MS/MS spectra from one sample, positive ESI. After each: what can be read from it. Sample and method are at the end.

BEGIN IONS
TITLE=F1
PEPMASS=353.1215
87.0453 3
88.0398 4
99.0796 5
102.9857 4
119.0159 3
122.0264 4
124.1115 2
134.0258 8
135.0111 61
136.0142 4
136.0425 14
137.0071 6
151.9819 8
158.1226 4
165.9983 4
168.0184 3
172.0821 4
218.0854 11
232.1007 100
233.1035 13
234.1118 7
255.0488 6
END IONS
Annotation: Unknown. RT = 3.6 min

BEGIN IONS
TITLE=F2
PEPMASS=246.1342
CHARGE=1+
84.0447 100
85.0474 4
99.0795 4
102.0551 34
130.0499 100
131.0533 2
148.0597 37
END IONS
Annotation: Glu-C6:0, C11H19NO5, [M+H]+, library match (level 2). SMILES C(=O)(CCCCC)NC(CCC(=O)O)C(=O)O. RT = 3.7 min.
Annotated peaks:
- 84.0447 = C4H6NO+
- 99.0795 = C6H11O+ (*C(=O)CCCCC)
- 102.0551 = C4H8NO2+
- 130.0499 = C5H8NO3+
- 148.0597 = C5H10NO4+ (*NC(CCC(=O)O)C(=O)O)

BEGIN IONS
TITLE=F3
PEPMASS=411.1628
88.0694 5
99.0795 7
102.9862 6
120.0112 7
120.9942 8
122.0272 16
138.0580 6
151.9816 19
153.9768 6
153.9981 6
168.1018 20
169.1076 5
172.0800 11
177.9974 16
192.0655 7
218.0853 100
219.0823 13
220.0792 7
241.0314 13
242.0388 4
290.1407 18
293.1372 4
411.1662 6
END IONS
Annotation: No annotation. RT = 3.7 min

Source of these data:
MS platform: maXis
Preparation in this study: Fatty acids chemically coupled to amines; crude mixtures analysed by LC-MS/MS on a Bruker maXis Q-ToF in positive mode, Kinetex polar C18 column, water/acetonitrile with 0.1% formic acid gradient.
Study design: Crude synthetic mixtures of N-acyl amides, made with fatty acids of different chain lengths and unsaturation, were analysed by LC-MS/MS. The spectra serve as reference standards for reverse metabolomics searches of public datasets. There is no biological comparison.
Method: LC-MS/MS positive mode, maXis Q-ToF
Material: synthetic N-acyl amide mixture from C6:0 fatty acid
Run type: standard
Dataset: Synthetic mixtures of acyl amides
Accession: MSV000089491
